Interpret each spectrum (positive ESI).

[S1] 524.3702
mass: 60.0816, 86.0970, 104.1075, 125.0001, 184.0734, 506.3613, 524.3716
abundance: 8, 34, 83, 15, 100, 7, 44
annotation: C3H10N+, C5H12N+, C5H14NO+, C2H6O4P+, -, C26H53NO6P+, C26H55NO7P+ precursor
Interpretation: [M+H]+ of LPC 18:0, C26H54NO7P (rule-based lipid annotation). Eluted at 2.3 min.

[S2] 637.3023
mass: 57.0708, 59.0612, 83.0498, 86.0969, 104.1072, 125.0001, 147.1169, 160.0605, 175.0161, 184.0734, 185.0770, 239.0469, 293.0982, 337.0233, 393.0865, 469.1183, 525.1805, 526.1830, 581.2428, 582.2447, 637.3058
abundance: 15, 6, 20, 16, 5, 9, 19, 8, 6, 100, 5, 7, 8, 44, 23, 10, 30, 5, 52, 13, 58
annotation: C4H9+, C2H7N2+, C5H7O+, C5H12N+, C5H14NO+, -, C11H15+, -, -, -, -, -, -, -, -, -, C15H30N6NaO13+, -, C19H38N6NaO13+, -, C23H46N6NaO13+ precursor
Interpretation: C23H46N6NaO13+ fits the precursor and fragments; [M+Na]+ of C23H46N6O13. Structure not assigned. Eluted at 2.2 min.

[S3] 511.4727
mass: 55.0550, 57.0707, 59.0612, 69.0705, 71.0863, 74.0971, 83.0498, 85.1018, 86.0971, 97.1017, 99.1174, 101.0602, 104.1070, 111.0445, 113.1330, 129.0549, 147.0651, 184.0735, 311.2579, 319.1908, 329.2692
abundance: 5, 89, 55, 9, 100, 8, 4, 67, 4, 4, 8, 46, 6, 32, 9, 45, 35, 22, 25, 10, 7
annotation: C4H7+, C4H9+, -, C5H9+, C5H11+, -, C5H7O+, C6H13+, -, C7H13+, C7H15+, C5H9O2+, -, C6H7O2+, C8H17+, C6H9O3+, C6H11O4+, -, C19H35O3+, -, C19H37O4+
Interpretation: Ion formula C32H63O4+; adduct and structure open. Class: Fatty Acyls. Eluted at 2.2 min.

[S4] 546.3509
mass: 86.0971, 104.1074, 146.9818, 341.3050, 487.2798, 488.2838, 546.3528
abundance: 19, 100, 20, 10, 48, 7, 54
annotation: C5H12N+, C5H14NO+, C2H5NaO4P+, C21H41O3+, C23H45NaO7P+, -, C26H54NNaO7P+ precursor
Interpretation: Ion formula C26H54NNaO7P+; adduct and structure open. Eluted at 2.2 min.

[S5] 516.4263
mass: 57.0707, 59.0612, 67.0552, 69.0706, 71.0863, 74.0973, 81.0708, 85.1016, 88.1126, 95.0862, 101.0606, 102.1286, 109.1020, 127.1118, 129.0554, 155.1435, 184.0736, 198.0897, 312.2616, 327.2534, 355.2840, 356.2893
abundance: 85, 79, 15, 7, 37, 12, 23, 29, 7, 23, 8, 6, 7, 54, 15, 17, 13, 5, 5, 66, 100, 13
annotation: C4H9+, -, C5H7+, C5H9+, C5H11+, -, C6H9+, C6H13+, -, C7H11+, C5H9O2+, -, C8H13+, C8H15O+, C6H9O3+, C10H19O+, -, -, -, C19H35O4+, C21H39O4+, -
Interpretation: Likely formula C29H54O6 ([M+NH4]+, ion C29H58NO6+). Class: Glycerolipids. Eluted at 2.4 min.

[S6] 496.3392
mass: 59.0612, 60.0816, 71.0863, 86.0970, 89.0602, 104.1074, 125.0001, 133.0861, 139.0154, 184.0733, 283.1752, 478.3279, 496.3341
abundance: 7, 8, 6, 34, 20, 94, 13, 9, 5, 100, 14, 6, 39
annotation: -, C3H10N+, C5H11+, C5H12N+, -, C5H14NO+, C2H6O4P+, -, C3H8O4P+, -, -, -, -
Interpretation: [M+H]+ of LPC 16:0, C24H50NO7P (rule-based lipid annotation). Eluted at 2.0 min.

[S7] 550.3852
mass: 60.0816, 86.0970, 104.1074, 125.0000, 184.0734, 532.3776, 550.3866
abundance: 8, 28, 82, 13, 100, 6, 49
annotation: C3H10N+, C5H12N+, C5H14NO+, C2H6O4P+, -, C28H55NO6P+, C28H57NO7P+ precursor
Interpretation: lysophosphatidylcholine; LPC 20:1; C28H56NO7P; [M+H]+. Eluted at 2.3 min.

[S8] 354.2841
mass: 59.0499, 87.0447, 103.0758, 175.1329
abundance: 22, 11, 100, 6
annotation: C3H7O+, C4H7O2+, C5H11O2+, C9H19O3+
Interpretation: Likely formula C17H36O6 ([M+NH4]+, ion C17H40NO6+). Class: Organooxygen compounds. Eluted at 2.2 min.
Candidates for C17H36O6 [M+NH4]+, with the chance of each: 42% CCCCOCCOCCOCOCCOCCOCCCC; 58% none of these

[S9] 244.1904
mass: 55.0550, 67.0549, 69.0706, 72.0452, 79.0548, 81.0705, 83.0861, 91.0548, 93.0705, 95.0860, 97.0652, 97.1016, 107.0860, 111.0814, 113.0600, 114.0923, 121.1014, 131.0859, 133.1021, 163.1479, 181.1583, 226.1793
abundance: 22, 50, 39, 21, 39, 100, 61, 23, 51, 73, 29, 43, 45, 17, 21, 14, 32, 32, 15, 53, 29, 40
annotation: C4H7+, C5H7+, C5H9+, -, C6H7+, C6H9+, C6H11+, C7H7+, C7H9+, C7H11+, C6H9O+, C7H13+, C8H11+, C7H11O+, -, C6H12NO+, C9H13+, C10H11+, -, C12H19+, -, -
Interpretation: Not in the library, but it fragments like Brassylic acid (O=C(O)CCCCCCCCCCCC(=O)O) offset by -0.9840 = +HN -O. Ion C13H26NO3+, neutral C13H25NO3. Reads as O replaced by NH (such as acid to amide). The formula is firmer than the structure. Eluted at 2.5 min.

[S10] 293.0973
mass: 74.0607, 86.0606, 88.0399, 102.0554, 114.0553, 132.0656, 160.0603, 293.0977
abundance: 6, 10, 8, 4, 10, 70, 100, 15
annotation: C3H8NO+, C4H8NO+, C3H6NO2+, C4H8NO2+, C5H8NO2+, C5H10NO3+, C6H10NO4+, C10H17N2O8+ precursor
Interpretation: EDTA, C10H16N2O8, [M+H]+, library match (level 2). SMILES O=C(O)CN(CCN(CC(=O)O)CC(=O)O)CC(=O)O. (Organic acids and derivatives > Carboxylic acids and derivatives). Eluted at 2.1 min.

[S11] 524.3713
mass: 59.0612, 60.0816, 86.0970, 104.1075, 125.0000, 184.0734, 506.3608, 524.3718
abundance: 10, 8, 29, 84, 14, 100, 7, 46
annotation: -, C3H10N+, C5H12N+, C5H14NO+, C2H6O4P+, -, C26H53NO6P+, C26H55NO7P+ precursor
Interpretation: Level 3: LPC 18:0 | C26H54NO7P | [M+H]+. Eluted at 2.4 min.

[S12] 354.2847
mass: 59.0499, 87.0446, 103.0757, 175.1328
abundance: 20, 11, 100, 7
annotation: C3H7O+, C4H7O2+, C5H11O2+, C9H19O3+
Interpretation: Likely formula C17H36O6 ([M+NH4]+, ion C17H40NO6+). Class: Organooxygen compounds. Eluted at 2.4 min.
Candidates for C17H36O6 [M+NH4]+, with the chance of each: 42% CCCCOCCOCCOCOCCOCCOCCCC; 58% none of these

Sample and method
Source: Homo sapiens
Extract: chloroform/methanol (2:1)
Material: plasma
Project: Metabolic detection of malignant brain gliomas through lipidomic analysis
Tags: Malignant brain gliomas, Lipidomics
Accession: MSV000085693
